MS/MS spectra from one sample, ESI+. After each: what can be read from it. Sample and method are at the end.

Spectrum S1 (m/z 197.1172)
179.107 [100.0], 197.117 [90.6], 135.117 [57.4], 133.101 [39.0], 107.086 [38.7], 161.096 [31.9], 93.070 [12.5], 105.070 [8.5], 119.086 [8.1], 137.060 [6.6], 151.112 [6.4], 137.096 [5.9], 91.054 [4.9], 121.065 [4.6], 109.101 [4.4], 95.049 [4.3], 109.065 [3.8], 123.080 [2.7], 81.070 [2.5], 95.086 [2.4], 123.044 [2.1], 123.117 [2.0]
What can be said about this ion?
The precursor loses H2O (water) to 179.107. C11H16O3, seen as [M+H]+. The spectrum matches Loliolide, CC1(C)CC(O)CC2(C)OC(=O)C=C12 (MSI level 2). Stereochemistry is not determined. Class: Organoheterocyclic compounds > Benzofurans. tR 4.9 min.

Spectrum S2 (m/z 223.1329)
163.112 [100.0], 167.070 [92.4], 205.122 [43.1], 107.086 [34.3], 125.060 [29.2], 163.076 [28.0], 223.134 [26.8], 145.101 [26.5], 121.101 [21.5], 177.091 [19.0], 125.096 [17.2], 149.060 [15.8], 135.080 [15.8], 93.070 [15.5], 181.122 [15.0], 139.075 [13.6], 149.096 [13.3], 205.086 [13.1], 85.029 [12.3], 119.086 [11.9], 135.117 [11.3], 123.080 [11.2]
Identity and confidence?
Assigned ions: 205.122 C13H17O2+, 167.070 C9H11O3+, 163.112 C11H15O+, 163.076 C10H11O2+, 125.060 C7H9O2+, 107.086 C8H11+. Composition C13H19O3+; not identified further. tR 4.7 min.

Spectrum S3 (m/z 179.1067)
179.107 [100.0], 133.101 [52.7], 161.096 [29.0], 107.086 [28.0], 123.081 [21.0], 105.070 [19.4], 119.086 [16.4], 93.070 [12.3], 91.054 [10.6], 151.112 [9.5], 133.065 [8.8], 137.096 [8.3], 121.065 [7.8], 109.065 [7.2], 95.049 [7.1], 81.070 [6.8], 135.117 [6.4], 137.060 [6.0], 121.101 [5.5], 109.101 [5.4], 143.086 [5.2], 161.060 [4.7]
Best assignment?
Composition C11H15O2+; not identified further. Possibly an in-source product of S1. tR 5.0 min.

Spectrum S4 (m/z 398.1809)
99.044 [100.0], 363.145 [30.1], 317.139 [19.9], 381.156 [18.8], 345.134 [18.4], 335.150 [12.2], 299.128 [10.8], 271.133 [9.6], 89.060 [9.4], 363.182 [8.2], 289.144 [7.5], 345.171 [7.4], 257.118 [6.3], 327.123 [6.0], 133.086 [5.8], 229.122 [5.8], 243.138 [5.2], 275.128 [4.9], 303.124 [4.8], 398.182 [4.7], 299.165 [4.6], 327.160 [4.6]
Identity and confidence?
Fragment formulas: 363.145 C19H23O7+, 317.139 C18H21O5+, 99.044 C5H7O2+. Likely formula C19H24O8 ([M+NH4]+, ion C19H28NO8+). tR 5.0 min.

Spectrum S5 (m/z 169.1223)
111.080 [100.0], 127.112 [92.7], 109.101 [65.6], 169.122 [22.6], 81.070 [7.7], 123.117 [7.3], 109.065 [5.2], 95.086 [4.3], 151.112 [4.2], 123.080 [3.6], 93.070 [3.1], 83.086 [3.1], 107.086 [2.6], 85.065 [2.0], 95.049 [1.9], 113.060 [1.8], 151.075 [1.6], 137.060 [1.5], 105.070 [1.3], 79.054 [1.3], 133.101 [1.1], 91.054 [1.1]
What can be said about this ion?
Fragments: 127.112 C8H15O+, 111.080 C7H11O+, 109.101 C8H13+. Composition C10H17O2+; not identified further. tR 4.7 min.

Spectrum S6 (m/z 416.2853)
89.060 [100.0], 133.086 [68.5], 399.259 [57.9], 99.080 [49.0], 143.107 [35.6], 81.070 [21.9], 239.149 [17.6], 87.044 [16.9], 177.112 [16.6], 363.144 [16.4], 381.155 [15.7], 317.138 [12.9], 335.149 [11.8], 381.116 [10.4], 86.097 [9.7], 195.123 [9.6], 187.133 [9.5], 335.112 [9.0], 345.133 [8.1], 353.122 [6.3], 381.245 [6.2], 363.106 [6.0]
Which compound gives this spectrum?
Main product ions: 399.259 C18H39O9+, 133.086 C6H13O3+, 99.080 C6H11O+, 89.060 C4H9O2+. Likely formula C18H38O9 ([M+NH4]+, ion C18H42NO9+). tR 4.7 min.

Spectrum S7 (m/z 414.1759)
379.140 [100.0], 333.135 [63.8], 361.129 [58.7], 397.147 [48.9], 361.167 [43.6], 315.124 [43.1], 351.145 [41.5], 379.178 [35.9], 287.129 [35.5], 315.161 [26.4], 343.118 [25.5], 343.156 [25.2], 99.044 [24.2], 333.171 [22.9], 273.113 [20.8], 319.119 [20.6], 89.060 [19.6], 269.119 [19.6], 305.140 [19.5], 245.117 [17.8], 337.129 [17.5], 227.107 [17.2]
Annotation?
Fragments: 379.140 C19H23O8+, 361.129 C19H21O7+, 315.124 C18H19O5+, 287.129 C17H19O4+. Likely formula C19H24O9 ([M+NH4]+, ion C19H28NO9+). tR 4.8 min.

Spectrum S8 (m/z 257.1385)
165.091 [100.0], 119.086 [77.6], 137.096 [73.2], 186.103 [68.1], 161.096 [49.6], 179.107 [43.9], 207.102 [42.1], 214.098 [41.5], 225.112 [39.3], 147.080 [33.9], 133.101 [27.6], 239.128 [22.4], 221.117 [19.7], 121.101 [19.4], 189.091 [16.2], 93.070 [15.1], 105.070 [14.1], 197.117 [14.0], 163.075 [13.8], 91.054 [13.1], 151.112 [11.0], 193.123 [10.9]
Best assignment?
Main product ions: 165.091 C10H13O2+, 137.096 C9H13O+, 119.086 C9H11+. Likely formula C13H20O5 ([M+H]+, ion C13H21O5+). tR 4.6 min.

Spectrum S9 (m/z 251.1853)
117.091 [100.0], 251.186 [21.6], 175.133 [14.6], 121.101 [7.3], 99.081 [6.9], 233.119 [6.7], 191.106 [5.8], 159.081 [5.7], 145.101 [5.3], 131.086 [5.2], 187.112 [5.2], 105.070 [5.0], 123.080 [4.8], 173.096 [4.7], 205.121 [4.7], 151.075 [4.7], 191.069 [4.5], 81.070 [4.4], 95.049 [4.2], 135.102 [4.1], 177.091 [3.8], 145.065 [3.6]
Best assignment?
Assigned ions: 175.133 C9H19O3+, 121.101 C9H13+, 117.091 C6H13O2+, 99.081 C6H11O+. Likely formula C12H26O5 ([M+H]+, ion C12H27O5+). Class: Organooxygen compounds. tR 4.6 min.

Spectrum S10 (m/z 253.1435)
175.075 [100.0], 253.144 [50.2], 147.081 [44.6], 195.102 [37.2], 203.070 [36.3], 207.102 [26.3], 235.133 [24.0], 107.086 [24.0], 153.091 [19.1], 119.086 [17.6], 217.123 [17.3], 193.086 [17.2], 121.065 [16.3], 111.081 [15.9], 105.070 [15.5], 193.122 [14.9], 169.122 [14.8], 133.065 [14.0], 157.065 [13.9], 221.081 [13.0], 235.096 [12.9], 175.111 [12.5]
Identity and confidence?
Main product ions: 175.075 C11H11O2+, 147.081 C10H11O+. Likely formula C14H20O4 ([M+H]+, ion C14H21O4+). tR 4.9 min.

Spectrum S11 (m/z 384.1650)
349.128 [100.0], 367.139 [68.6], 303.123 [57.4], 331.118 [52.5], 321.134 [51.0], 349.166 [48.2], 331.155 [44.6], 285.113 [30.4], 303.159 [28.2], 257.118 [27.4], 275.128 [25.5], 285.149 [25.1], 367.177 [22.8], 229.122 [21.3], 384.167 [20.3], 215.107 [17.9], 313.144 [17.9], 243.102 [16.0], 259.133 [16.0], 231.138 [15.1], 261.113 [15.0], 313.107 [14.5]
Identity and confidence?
Assigned ions: 367.139 C18H23O8+, 349.128 C18H21O7+. Composition C18H26NO8+; not identified further. tR 4.7 min.

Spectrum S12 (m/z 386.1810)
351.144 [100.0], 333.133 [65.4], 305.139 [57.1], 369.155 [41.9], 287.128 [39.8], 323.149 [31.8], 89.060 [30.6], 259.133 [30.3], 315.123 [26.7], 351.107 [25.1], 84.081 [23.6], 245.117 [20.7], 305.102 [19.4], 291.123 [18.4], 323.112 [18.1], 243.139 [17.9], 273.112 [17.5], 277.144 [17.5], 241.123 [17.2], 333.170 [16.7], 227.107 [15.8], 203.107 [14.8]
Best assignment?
Main product ions: 351.144 C18H23O7+, 333.133 C18H21O6+. Composition C18H28NO8+; not identified further. tR 4.8 min.

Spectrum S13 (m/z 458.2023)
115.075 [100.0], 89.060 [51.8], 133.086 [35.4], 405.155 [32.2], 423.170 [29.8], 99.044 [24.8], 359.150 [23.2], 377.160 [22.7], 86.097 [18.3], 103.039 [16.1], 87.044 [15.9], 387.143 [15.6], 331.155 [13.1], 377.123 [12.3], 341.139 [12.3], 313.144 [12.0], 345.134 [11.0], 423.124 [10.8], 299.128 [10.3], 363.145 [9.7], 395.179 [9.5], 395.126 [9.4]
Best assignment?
Fragments: 133.086 C6H13O3+, 115.075 C6H11O2+, 89.060 C4H9O2+. Likely formula C21H28O10 ([M+NH4]+, ion C21H32NO10+). tR 4.8 min.

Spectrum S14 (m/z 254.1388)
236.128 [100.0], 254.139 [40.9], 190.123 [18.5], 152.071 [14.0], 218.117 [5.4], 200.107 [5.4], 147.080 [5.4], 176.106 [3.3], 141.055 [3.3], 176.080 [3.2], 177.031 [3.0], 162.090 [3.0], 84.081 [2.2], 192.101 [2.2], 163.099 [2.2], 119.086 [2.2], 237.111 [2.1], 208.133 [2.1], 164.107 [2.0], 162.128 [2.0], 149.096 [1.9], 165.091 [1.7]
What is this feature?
Peaks explained: 236.128 C13H18NO3+, 190.123 C12H16NO+, 152.071 C8H10NO2+. Composition C13H20NO4+; not identified further. tR 4.9 min.

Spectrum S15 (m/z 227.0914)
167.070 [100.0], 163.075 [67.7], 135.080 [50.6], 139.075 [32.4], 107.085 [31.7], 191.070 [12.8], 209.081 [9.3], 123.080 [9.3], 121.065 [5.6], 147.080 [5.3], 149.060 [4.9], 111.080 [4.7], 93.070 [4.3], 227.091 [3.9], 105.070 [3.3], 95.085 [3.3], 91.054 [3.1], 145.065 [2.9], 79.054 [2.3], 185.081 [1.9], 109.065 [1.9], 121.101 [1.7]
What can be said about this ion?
Assigned ions: 167.070 C9H11O3+, 163.075 C10H11O2+. Composition C11H15O5+; not identified further. tR 4.8 min.

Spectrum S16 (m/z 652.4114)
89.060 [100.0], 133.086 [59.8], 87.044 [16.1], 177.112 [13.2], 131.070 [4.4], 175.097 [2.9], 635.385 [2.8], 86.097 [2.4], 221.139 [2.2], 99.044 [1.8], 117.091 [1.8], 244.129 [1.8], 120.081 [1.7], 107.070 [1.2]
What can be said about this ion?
Peaks explained: 133.086 C6H13O3+, 89.060 C4H9O2+. Formula C28H58O15, ion [M+NH4]+. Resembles HO-PEG14-OH (OCCOCCOCCOCCOCCOCCOCCOCCOCCOCCOCCOCCOCCOCCO) but not peak for peak; possibly an isomer. tR 4.7 min.

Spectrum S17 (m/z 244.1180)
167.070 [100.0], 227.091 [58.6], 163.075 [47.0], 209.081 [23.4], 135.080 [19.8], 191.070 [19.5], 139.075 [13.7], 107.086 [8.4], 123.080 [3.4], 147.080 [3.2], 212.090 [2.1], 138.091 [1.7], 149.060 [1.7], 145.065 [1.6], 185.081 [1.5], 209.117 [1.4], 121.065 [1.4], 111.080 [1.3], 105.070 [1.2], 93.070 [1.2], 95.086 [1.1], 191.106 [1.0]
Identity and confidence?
Assigned ions: 227.091 C11H15O5+, 167.070 C9H11O3+, 163.075 C10H11O2+. Composition C11H18NO5+; not identified further. tR 4.7 min.

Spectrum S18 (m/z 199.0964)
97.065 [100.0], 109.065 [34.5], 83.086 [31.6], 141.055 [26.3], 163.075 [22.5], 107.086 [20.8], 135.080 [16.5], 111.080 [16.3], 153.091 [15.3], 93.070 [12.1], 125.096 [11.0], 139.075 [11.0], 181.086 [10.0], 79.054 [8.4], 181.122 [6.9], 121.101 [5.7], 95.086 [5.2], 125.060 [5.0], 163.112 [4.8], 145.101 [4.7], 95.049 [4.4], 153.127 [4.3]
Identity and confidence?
Main product ions: 109.065 C7H9O+, 97.065 C6H9O+, 83.086 C6H11+. Composition C10H15O4+; not identified further. tR 4.8 min.

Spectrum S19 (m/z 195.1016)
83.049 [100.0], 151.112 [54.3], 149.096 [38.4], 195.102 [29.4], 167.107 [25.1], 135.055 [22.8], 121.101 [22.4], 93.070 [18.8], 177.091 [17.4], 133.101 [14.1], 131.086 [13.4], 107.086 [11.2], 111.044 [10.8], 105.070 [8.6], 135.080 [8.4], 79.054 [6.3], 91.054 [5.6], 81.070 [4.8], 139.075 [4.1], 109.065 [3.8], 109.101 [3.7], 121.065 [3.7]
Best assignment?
Fragment formulas: 151.112 C10H15O+, 149.096 C10H13O+, 83.049 C5H7O+. Composition C11H15O3+; not identified further. tR 5.0 min.

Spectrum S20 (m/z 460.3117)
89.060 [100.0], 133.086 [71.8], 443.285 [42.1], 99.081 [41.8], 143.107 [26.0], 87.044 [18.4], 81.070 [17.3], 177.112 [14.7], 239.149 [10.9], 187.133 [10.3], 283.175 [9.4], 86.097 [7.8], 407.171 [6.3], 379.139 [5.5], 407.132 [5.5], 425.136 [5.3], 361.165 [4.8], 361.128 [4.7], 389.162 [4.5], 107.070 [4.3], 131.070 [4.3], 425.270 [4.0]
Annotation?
Main product ions: 443.285 C20H43O10+, 133.086 C6H13O3+, 99.081 C6H11O+, 89.060 C4H9O2+. Likely formula C20H42O10 ([M+NH4]+, ion C20H46NO10+). tR 4.9 min.

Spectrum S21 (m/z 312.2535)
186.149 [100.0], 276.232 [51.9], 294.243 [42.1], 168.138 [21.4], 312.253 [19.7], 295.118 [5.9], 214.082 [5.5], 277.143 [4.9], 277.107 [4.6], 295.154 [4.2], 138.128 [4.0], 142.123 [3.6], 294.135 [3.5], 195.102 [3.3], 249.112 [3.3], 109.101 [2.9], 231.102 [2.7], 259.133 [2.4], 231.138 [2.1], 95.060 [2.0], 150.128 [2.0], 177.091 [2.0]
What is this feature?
Peaks explained: 294.243 C18H32NO2+, 276.232 C18H30NO+, 186.149 C10H20NO2+, 168.138 C10H18NO+, 138.128 C9H16N+. Likely formula C18H33NO3 ([M+H]+, ion C18H34NO3+). tR 4.9 min.

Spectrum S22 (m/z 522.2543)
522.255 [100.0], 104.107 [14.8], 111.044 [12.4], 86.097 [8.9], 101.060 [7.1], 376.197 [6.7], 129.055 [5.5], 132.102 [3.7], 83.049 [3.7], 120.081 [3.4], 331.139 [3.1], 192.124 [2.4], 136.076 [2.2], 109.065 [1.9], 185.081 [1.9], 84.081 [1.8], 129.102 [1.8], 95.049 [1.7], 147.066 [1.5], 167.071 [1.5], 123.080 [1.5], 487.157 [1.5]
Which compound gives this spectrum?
Peaks explained: 111.044 C6H7O2+, 104.107 C5H14NO+, 101.060 C5H9O2+, 86.097 C5H12N+. Best ion formula, uncertain: C23H40NO12+. tR 4.8 min.

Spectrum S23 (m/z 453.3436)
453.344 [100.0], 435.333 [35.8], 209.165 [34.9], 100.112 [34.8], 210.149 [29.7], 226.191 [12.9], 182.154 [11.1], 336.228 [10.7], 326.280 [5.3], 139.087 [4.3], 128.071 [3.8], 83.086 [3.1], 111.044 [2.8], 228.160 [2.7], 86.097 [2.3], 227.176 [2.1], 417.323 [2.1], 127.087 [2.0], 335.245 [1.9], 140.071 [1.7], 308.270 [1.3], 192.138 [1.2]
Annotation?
Composition C24H45N4O4+; not identified further. Class: Lactams. tR 4.6 min.

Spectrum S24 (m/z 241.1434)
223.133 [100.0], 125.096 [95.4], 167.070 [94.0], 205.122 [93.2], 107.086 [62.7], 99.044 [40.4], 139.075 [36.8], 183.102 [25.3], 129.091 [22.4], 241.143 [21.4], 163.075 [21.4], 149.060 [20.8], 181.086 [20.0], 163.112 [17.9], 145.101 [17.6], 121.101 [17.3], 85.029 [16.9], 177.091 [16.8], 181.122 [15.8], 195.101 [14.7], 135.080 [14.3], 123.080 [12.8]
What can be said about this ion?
Likely formula C13H20O4 ([M+H]+, ion C13H21O4+). tR 4.7 min.

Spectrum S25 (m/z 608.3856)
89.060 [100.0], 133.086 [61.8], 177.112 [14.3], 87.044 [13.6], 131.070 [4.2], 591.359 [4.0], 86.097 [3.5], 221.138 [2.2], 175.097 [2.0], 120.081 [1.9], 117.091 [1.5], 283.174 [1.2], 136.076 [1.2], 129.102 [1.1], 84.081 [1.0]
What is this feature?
Fragment formulas: 177.112 C8H17O4+, 133.086 C6H13O3+, 89.060 C4H9O2+, 87.044 C4H7O2+. Tentative: HO-PEG13-OH (C26H54O14, [M+NH4]+), C(COCCOCCOCCOCCOCCO)OCCOCCOCCOCCOCCOCCOCCO, or a close isomer. tR 4.7 min.

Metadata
Source given for the study: environmental samples
Instrument: Q Exactive
Preparation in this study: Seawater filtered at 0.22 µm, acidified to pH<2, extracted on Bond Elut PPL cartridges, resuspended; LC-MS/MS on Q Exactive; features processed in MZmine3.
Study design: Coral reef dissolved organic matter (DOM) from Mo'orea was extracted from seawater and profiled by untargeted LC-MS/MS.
Method: Q Exactive LC-MS/MS, PPL extract
Setting: coral reef, Mo'orea
Material: seawater DOM (PPL extract)
Data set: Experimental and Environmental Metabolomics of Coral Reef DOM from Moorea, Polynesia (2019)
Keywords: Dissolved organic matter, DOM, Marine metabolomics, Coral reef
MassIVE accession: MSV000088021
